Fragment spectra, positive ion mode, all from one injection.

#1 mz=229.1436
55.0548=2.2;
57.0340=12.8 C3H5O+;
59.0496=2.9;
65.0484=1.1;
67.0546=56.4 C5H7+;
71.0495=2.3;
71.8784=1.1;
81.0701=8.4 C6H9+;
81.0742=1.2;
83.0857=8.4 C6H11+;
91.0542=2.3;
93.0699=1.8;
95.0855=6.3 C7H11+;
109.1012=100.0 C8H13+;
110.1044=6.5;
111.0804=2.9;
119.0857=12.5 C9H11+;
127.0322=2.0;
137.0962=6.0 C9H13O+ (loss of C3H8O3);
155.1064=9.6 C9H15O2+ (loss of C3H6O2);
173.1172=21.5 C9H17O3+ (loss of C3H4O);
229.1432=35.4 precursor
Ion C12H21O4+, likely [M+H]+ of C12H20O4; structure open. RT = 4.3 min

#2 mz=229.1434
55.0547=2.0;
57.0339=12.1 C3H5O+;
59.0495=1.8;
67.0546=60.6 C5H7+;
71.0496=1.3;
81.0701=7.3 C6H9+;
83.0495=1.3;
83.0856=5.6 C6H11+;
85.0649=1.9;
91.0541=2.3;
93.0701=2.8;
95.0856=6.7 C7H11+;
109.1012=100.0 C8H13+;
110.1047=2.6;
111.0807=2.5;
119.0856=7.4 C9H11+;
137.0958=2.4;
155.1064=11.2 C9H15O2+ (loss of C3H6O2);
169.1011=1.9;
173.1172=18.6 C9H17O3+ (loss of C3H4O);
183.1177=2.0;
229.1427=25.9 precursor
Ion C12H21O4+, likely [M+H]+ of C12H20O4; structure open. RT = 4.8 min

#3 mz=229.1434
55.0547=3.0;
57.0340=14.7 C3H5O+;
59.0496=4.0 C3H7O+;
67.0546=67.2 C5H7+;
68.0578=1.4;
71.0494=3.4;
81.0701=6.9 C6H9+;
83.0857=5.9 C6H11+;
85.0649=2.7;
91.0543=3.7;
93.0699=2.8;
95.0855=5.7 C7H11+;
107.0855=1.5;
109.1012=100.0 C8H13+;
110.1046=3.3;
111.0805=4.5 C7H11O+;
119.0855=7.9 C9H11+;
137.0961=5.8 C9H13O+ (loss of C3H8O3);
155.1066=10.7 C9H15O2+ (loss of C3H6O2);
173.1172=25.4 C9H17O3+ (loss of C3H4O);
174.1208=1.4;
229.1434=30.0 precursor
Ion C12H21O4+, likely [M+H]+ of C12H20O4; structure open. RT = 5.4 min

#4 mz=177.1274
67.0546=8.1 C5H7+;
79.0544=11.0 C6H7+ (loss of C6H10O);
81.0335=2.5 C5H5O+ (loss of C7H12);
81.0700=14.3 C6H9+ (loss of C6H8O);
91.0543=8.7 C7H7+ (loss of C5H10O);
93.0699=22.4 C7H9+ (loss of C5H8O);
95.0492=4.4 C6H7O+ (loss of C6H10);
95.0855=4.4 C7H11+ (loss of C5H6O);
97.0648=4.0 C6H9O+ (loss of C6H8);
105.0701=5.1 C8H9+ (loss of C4H8O);
107.0493=4.6 C7H7O+ (loss of C5H10);
107.0856=8.9 C8H11+ (loss of C4H6O);
109.0648=2.4 C7H9O+ (loss of C5H8);
117.0699=10.3 C9H9+ (loss of C3H8O);
119.0492=2.1 C8H7O+ (loss of C4H10);
119.0854=3.4 C9H11+ (loss of C3H6O);
121.0647=2.8 C8H9O+ (loss of C4H8);
121.1014=5.9 C9H13+ (loss of C3H4O);
131.0856=10.7 C10H11+ (loss of C2H6O);
133.1012=13.5 C10H13+ (loss of C2H4O);
135.0801=4.7 C9H11O+ (loss of C3H6);
135.1169=4.1 C10H15+ (loss of C2H2O);
149.0959=3.4 C10H13O+ (loss of C2H4);
149.1324=9.9 C11H17+ (loss of CO);
153.9368=2.2;
159.1169=22.4 C12H15+ (loss of H2O);
160.1200=2.0;
177.1274=100.0 precursor
Composition C12H17O+; not identified further. RT = 5.6 min

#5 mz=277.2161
55.0548=8.0 C4H7+;
67.0546=19.1 C5H7+;
69.0702=11.5 C5H9+;
79.0544=23.4 C6H7+;
81.0701=25.0 C6H9+;
83.0857=7.9 C6H11+;
91.0543=8.6 C7H7+;
93.0699=48.6 C7H9+;
95.0856=21.9 C7H11+;
97.1012=4.3 C7H13+;
105.0700=10.6 C8H9+;
107.0855=35.2 C8H11+;
109.1012=13.0 C8H13+;
119.0855=11.9 C9H11+;
121.1012=26.5 C9H13+;
123.1170=4.6 C9H15+;
131.0854=4.3 C10H11+;
133.1012=11.9 C10H13+;
135.1168=32.9 C10H15+;
145.1012=5.5 C11H13+;
147.1168=11.7 C11H15+;
149.1326=21.3 C11H17+;
161.1326=8.3 C12H17+;
163.1481=9.6 C12H19+;
175.1482=4.6 C13H19+;
221.1538=4.9 C14H21O2+ (loss of C4H8);
259.2055=8.9 C18H27O+ (loss of H2O);
277.2161=100.0 precursor
Composition C18H29O2+; not identified further. RT = 5.8 min

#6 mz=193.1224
58.0657=10.3;
67.0547=21.8 C5H7+;
79.0543=16.6 C6H7+;
81.0337=100.0 C5H5O+;
81.0702=16.4 C6H9+;
83.0856=15.7 C6H11+;
91.0543=24.3 C7H7+;
93.0699=18.1 C7H9+;
95.0492=48.4 C6H7O+ (loss of C6H10O);
105.0701=17.1 C8H9+ (loss of C4H8O2);
107.0493=13.5 C7H7O+ (loss of C5H10O);
111.9684=30.0;
111.9846=8.6;
119.0854=24.3 C9H11+ (loss of C3H6O2);
129.0699=10.0 C10H9+ (loss of C2H8O2);
129.9790=14.1;
131.0855=13.0 C10H11+ (loss of C2H6O2);
133.0651=8.9 C9H9O+ (loss of C3H8O);
133.1012=37.5 C10H13+ (loss of C2H4O2);
135.0441=35.9 C8H7O2+ (loss of C4H10);
146.9743=11.5;
147.0803=9.3 C10H11O+ (loss of C2H6O);
147.1170=19.8 C11H15+ (loss of CH2O2);
149.0968=12.4 C10H13O+ (loss of C2H4O);
157.1013=10.7 C12H13+ (loss of 2 H2O);
169.9905=13.2;
175.1119=23.1 C12H15O+ (loss of H2O);
193.1223=41.7 precursor
Composition C12H17O2+; not identified further. RT = 5.8 min

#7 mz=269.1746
55.0548=11.1 C4H7+;
57.0340=26.1 C3H5O+;
67.0546=70.8 C5H7+;
69.0702=24.5 C5H9+;
71.0494=7.7 C4H7O+;
79.0545=31.7 C6H7+;
81.0701=100.0 C6H9+;
83.0492=8.5 C5H7O+;
83.0856=20.7 C6H11+;
85.0651=8.5 C5H9O+;
91.0542=18.5 C7H7+;
93.0699=81.9 C7H9+;
95.0856=23.8 C7H11+;
97.0648=21.3 C6H9O+;
99.0804=6.5 C6H11O+;
105.0697=7.5 C8H9+;
107.0855=46.0 C8H11+;
111.0803=12.8 C7H11O+;
117.0698=15.5 C9H9+;
121.1012=25.9 C9H13+;
131.0855=15.4 C10H11+;
133.1013=21.3 C10H13+;
135.1166=16.9 C10H15+;
149.1325=53.2 C11H17+;
159.1170=27.6 C12H15+;
177.1278=11.9 C12H17O+ (loss of C3H8O3);
195.1378=20.5 C12H19O2+ (loss of C3H6O2);
269.1744=61.5 precursor
Composition C15H25O4+; not identified further. RT = 5.9 min

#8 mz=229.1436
55.0547=3.5;
57.0340=16.4 C3H5O+;
57.0704=1.7;
57.9166=1.6;
59.0496=1.9;
67.0546=59.2 C5H7+;
67.9618=1.7;
69.0702=2.7;
71.0496=3.1;
81.0701=10.1 C6H9+;
83.0855=7.3 C6H11+;
91.0543=7.2 C7H7+;
93.0701=4.1 C7H9+;
95.0857=7.8 C7H11+;
107.0855=2.6;
109.1012=100.0 C8H13+;
111.0805=7.0 C7H11O+;
119.0856=10.8 C9H11+;
137.0963=3.4;
145.1001=1.9;
155.1066=9.4 C9H15O2+ (loss of C3H6O2);
173.1178=17.2 C9H17O3+ (loss of C3H4O);
229.1427=29.6 precursor
Ion C12H21O4+, likely [M+H]+ of C12H20O4; structure open. RT = 5.9 min

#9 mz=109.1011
55.0548=6.2 C4H7+ (loss of C4H6);
65.0390=2.1;
67.0546=100.0 C5H7+ (loss of C3H6);
68.0579=2.3;
69.0702=3.3;
77.9990=1.7;
79.0544=4.6 C6H7+ (loss of C2H6);
81.0701=26.2 C6H9+ (loss of C2H4);
87.0041=10.0;
107.0855=3.1;
109.1012=68.5 precursor
Composition C8H13+; not identified further. RT = 6.0 min

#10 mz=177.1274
55.0547=4.6 C4H7+;
67.0546=22.2 C5H7+;
69.0702=3.7 C5H9+;
79.0544=26.2 C6H7+ (loss of C6H10O);
81.0700=27.4 C6H9+ (loss of C6H8O);
83.0857=7.6 C6H11+ (loss of C6H6O);
91.0542=17.6 C7H7+ (loss of C5H10O);
93.0699=65.4 C7H9+ (loss of C5H8O);
95.0493=7.2 C6H7O+ (loss of C6H10);
95.0855=13.8 C7H11+ (loss of C5H6O);
97.0648=6.8 C6H9O+ (loss of C6H8);
105.0699=8.8 C8H9+ (loss of C4H8O);
107.0491=2.8 C7H7O+ (loss of C5H10);
107.0855=16.5 C8H11+ (loss of C4H6O);
109.1011=3.9 C8H13+ (loss of C4H4O);
117.0699=15.3 C9H9+ (loss of C3H8O);
119.0854=3.1 C9H11+ (loss of C3H6O);
121.0649=3.5 C8H9O+ (loss of C4H8);
121.1012=25.7 C9H13+ (loss of C3H4O);
131.0856=12.4 C10H11+ (loss of C2H6O);
133.1012=17.0 C10H13+ (loss of C2H4O);
135.0802=2.8 C9H11O+ (loss of C3H6);
135.1168=11.6 C10H15+ (loss of C2H2O);
149.0962=2.8 C10H13O+ (loss of C2H4);
149.1326=15.6 C11H17+ (loss of CO);
159.1169=43.1 C12H15+ (loss of H2O);
160.1205=2.9;
177.1274=100.0 precursor
Composition C12H17O+; not identified further. RT = 6.1 min

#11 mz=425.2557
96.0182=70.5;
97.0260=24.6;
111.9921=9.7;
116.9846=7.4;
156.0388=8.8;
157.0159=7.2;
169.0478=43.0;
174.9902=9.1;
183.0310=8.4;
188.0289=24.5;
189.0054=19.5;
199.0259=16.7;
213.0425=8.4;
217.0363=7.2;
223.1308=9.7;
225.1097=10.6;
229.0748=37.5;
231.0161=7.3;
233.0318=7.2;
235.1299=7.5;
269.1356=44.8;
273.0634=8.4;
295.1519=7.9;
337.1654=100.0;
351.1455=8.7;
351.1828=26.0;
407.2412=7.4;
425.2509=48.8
Unassigned. RT = 6.1 min

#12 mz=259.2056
57.0703=8.6 C4H9+;
67.0546=7.6 C5H7+;
71.0859=3.7 C5H11+;
79.0542=3.6 C6H7+;
81.0699=7.9 C6H9+;
91.0542=12.5 C7H7+;
93.0700=7.9 C7H9+;
95.0856=9.8 C7H11+;
105.0699=34.3 C8H9+;
107.0857=3.9 C8H11+;
117.0700=14.1 C9H9+;
119.0857=14.3 C9H11+;
129.0697=8.7 C10H9+;
131.0854=17.4 C10H11+;
133.1009=11.1 C10H13+;
143.0857=17.5 C11H11+;
145.1012=19.0 C11H13+;
147.1170=21.4 C11H15+;
157.1014=11.1 C12H13+;
159.1167=11.3 C12H15+;
161.1328=31.8 C12H17+ (loss of C6H10O);
171.1167=18.2 C13H15+ (loss of C5H12O);
173.1327=14.7 C13H17+ (loss of C5H10O);
175.1479=12.7 C13H19+ (loss of C5H8O);
185.1325=17.8 C14H17+ (loss of C4H10O);
199.1481=13.4 C15H19+ (loss of C3H8O);
241.1951=33.8 C18H25+ (loss of H2O);
259.2055=100.0 precursor
Composition C18H27O+; not identified further. Class: Fatty Acyls. RT = 6.4 min

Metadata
Source: Mus musculus
MS platform: Q Exactive
Method: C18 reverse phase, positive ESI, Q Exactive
Material: ovary
Extract: methanol-water (1:1)
Sex: female
Study: ABX 3D Mouse Plates 17-21
Keywords: Antibiotics, mouse models
